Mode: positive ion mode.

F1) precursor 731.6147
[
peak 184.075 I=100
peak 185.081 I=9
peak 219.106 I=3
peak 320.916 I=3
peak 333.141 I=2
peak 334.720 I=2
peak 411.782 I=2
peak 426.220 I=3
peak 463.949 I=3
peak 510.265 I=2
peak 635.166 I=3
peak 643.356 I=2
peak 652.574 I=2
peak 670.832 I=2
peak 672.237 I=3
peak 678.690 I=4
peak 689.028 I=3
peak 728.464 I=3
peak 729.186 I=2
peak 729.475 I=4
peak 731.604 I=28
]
[M+H]+ of SM 36:1;O2, C41H83N2O6P (rule-based lipid annotation). RT = 376 s

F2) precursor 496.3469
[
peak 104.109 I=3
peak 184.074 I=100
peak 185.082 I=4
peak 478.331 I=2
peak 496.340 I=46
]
Ion formula C24H51NO7P+; adduct and structure open. (p = 0.99). RT = 356 s

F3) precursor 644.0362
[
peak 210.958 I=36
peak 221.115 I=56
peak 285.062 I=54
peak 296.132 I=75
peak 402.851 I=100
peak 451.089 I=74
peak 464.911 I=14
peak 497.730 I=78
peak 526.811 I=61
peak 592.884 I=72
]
No confident match or formula. RT = 248 s

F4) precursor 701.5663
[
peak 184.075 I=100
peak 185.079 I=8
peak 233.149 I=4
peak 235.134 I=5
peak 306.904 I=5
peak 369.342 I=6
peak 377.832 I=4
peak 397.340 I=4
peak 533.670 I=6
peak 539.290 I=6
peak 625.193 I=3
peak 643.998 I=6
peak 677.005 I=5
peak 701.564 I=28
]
Lipid: SM 34:2;O2 (C39H77N2O6P, [M+H]+). RT = 432 s

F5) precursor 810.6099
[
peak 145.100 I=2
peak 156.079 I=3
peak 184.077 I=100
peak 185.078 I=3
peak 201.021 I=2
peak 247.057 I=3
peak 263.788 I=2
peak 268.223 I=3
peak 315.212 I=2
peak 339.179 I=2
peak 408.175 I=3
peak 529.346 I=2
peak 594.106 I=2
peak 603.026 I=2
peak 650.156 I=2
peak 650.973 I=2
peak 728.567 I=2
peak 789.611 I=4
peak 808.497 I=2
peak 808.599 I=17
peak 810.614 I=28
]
[M+H]+ of PC 38:4, C46H84NO8P (rule-based lipid annotation). RT = 385 s

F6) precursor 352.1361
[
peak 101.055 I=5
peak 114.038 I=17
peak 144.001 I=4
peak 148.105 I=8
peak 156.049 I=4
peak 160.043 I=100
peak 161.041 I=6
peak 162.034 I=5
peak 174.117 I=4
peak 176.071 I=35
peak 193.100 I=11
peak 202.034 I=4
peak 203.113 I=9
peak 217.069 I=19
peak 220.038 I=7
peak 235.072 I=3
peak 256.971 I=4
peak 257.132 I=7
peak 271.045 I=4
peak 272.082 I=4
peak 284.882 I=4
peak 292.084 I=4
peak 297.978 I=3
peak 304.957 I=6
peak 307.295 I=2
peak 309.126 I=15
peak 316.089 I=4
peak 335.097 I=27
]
Ion C16H22N3O4S+, likely [M+H]+ of C16H21N3O4S; structure open. (p = 1.00). RT = 172 s.
Candidates, with the chance of each: Epicillin, CC1(C)SC2C(NC(=O)C(N)C3=CCC=CC3)C(=O)N2C1C(=O)O as [M+H]+ (0.30); Penicillin G, CC1(C)SC2C(NC(=O)Cc3ccccc3)C(=O)N2C1C(=O)O as [M+NH4]+ (0.05); CC1(C)SC2C(NC(=O)CC3=C(N)CC=CC3)C(=O)N2C1C(=O)O as [M+H]+ (0.03); CC1(C)SC(C(C=O)NC(=O)C(N)c2ccccc2)NC1C(=O)O as [M+H]+ (0.03); something else (0.59)

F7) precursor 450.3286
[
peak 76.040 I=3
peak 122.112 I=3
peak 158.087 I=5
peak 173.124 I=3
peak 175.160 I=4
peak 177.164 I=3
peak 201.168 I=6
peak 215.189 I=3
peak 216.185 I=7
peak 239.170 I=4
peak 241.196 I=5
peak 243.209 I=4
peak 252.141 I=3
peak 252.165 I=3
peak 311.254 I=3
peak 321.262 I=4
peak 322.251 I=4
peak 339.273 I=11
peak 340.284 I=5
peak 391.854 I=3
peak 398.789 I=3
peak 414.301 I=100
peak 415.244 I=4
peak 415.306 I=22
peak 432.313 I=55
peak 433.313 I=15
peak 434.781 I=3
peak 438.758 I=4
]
[M+H]+ of C26H43NO5: Glycoursodeoxycholic acid, CC(CCC(=O)NCC(=O)O)C1CCC2C3C(O)CC4CC(O)CCC4(C)C3CCC12C, or an isomer much like it. (p = 0.94). RT = 286 s

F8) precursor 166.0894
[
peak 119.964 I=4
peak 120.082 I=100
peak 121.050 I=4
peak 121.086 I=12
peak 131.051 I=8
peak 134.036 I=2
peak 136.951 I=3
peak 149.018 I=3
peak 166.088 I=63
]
Best structure, with high confidence: Phenylalanine, NC(Cc1ccccc1)C(=O)O (C9H11NO2, [M+H]+). (p = 0.91). RT = 51 s.
Candidates for C9H11NO2 [M+H]+, with the chance of each: Phenylalanine, NC(Cc1ccccc1)C(=O)O (0.91); something else (0.09)

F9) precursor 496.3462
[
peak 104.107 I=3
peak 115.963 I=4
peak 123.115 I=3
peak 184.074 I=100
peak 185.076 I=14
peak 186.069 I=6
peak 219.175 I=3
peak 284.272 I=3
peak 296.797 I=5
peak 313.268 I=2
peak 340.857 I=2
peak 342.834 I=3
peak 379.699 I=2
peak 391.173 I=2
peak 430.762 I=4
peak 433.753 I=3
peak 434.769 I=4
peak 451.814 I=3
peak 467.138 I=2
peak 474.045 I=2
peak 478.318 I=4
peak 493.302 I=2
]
lysophosphatidylcholine; LPC 16:0; C24H50NO7P; [M+H]+. RT = 357 s

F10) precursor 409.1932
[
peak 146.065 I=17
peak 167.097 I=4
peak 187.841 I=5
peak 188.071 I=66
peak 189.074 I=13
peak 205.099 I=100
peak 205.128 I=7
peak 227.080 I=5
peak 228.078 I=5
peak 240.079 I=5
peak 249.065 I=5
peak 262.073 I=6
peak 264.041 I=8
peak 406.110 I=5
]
Fragments: 227.080 C8H11N4O4+, 205.099 C11H13N2O2+, 188.071 C11H10NO2+. Ion formula C22H25N4O4+; adduct and structure open. Class: Indoles and derivatives. (p = 0.99). RT = 54 s

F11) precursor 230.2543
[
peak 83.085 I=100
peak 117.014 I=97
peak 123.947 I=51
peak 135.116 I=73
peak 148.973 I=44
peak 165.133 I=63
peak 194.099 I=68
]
No annotation. RT = 269 s

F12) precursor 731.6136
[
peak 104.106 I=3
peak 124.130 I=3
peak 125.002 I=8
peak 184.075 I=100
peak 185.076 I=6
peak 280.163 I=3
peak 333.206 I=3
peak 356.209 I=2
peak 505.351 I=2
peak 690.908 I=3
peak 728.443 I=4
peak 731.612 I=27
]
SM 36:1;O2, C41H83N2O6P, [M+H]+; sphingomyelin by its class-specific fragments. RT = 379 s

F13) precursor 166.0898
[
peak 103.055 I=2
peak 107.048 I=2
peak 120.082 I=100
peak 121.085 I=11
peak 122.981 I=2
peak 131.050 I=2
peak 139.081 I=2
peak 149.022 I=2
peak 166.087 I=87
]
Best structure, with high confidence: Phenylalanine, NC(Cc1ccccc1)C(=O)O (C9H11NO2, [M+H]+). (p = 0.93). RT = 48 s.
Candidates for C9H11NO2 [M+H]+, with the chance of each: Phenylalanine, NC(Cc1ccccc1)C(=O)O (0.93); something else (0.07)

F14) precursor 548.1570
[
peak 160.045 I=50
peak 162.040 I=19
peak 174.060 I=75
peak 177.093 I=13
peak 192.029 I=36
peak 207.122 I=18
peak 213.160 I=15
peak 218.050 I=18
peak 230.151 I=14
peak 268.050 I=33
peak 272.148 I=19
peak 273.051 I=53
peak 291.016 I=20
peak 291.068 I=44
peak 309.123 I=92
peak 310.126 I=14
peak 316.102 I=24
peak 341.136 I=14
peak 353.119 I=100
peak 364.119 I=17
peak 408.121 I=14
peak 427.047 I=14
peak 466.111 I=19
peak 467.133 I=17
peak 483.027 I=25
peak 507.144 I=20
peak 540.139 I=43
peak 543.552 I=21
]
Unassigned. RT = 188 s

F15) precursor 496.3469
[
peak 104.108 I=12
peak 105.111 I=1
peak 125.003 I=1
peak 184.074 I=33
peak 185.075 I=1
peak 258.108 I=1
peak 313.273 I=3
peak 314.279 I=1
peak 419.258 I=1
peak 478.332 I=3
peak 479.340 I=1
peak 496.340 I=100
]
Main product ions: 478.332 C24H49NO6P+, 313.273 C19H37O3+, 184.074 C5H15NO4P+, 104.108 C5H14NO+. Ion formula C24H51NO7P+; adduct and structure open. (p = 0.99). RT = 363 s

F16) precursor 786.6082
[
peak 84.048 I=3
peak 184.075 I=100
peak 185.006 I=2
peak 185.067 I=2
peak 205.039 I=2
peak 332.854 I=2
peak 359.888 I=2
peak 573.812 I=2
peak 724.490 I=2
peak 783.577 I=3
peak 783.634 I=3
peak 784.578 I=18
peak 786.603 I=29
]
Lipid: PC 36:2 (C44H84NO8P, [M+H]+). Only the total of carbons and double bonds is known. RT = 418 s

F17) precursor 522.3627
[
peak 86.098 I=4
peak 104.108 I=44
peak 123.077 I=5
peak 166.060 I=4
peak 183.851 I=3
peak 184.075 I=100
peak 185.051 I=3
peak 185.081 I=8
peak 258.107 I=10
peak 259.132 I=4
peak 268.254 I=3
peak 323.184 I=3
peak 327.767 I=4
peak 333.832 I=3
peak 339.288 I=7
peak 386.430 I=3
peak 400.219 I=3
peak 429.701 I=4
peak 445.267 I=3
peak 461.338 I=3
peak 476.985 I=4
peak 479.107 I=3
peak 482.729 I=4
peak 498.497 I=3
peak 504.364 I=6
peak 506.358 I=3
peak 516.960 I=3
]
Peaks explained: 339.288 C21H39O3+, 104.108 C5H14NO+, 86.098 C5H12N+. Ion formula C26H53NO7P+; adduct and structure open. Class: Glycerophospholipids. (p = 1.00). RT = 373 s

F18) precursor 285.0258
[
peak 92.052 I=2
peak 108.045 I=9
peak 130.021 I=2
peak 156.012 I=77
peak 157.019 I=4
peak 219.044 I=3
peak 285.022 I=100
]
Best structure, with high confidence: Sulfachloropyridazine, Nc1ccc(S(=O)(=O)Nc2ccc(Cl)nn2)cc1 (C10H9ClN4O2S, [M+H]+). Class: Benzene and substituted derivatives. (p = 0.90). RT = 157 s.
Candidates for C10H9ClN4O2S [M+H]+, with the chance of each: Sulfachloropyridazine, Nc1ccc(S(=O)(=O)Nc2ccc(Cl)nn2)cc1 (0.90); Sulfaclozine, Nc1ccc(S(=O)(=O)Nc2cncc(Cl)n2)cc1 (0.04); something else (0.06)

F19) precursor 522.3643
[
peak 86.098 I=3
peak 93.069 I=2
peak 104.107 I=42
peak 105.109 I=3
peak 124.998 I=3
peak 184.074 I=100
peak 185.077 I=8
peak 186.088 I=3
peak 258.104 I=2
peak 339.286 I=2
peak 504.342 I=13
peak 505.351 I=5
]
Ion formula C26H53NO7P+; adduct and structure open. Class: Glycerophospholipids. (p = 1.00). RT = 372 s

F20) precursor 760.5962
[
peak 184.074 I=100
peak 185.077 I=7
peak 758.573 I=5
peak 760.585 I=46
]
Ion C42H83NO8P+, likely [M+H]+ of C42H82NO8P; structure open. (p = 0.97). RT = 391 s

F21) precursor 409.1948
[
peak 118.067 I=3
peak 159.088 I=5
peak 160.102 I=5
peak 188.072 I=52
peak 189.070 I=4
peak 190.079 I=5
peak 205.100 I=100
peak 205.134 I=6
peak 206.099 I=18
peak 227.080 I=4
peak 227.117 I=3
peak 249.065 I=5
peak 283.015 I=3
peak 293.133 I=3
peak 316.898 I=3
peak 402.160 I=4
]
Fragment formulas: 227.080 C8H11N4O4+, 206.099 C15H12N+, 205.134 C12H17N2O+, 205.100 C11H13N2O2+, 188.072 C11H10NO2+, 159.088 C5H11N4O2+. Ion formula C22H25N4O4+; adduct and structure open. (p = 0.99). RT = 58 s

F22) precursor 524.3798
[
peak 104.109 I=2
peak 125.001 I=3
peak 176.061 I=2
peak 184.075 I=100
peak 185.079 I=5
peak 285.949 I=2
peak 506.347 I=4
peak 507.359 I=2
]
Ion formula C26H55NO7P+; adduct and structure open. (p = 1.00). RT = 398 s

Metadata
Sample origin: Homo sapiens
MS platform: maXis
Study design: Cultures of human cells and their media were analysed by LC-MS on a maXis instrument.
Preparation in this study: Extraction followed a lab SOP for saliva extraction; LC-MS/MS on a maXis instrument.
Run details: method: maXis; material: cell culture
Dataset: Human cell cultures
Repository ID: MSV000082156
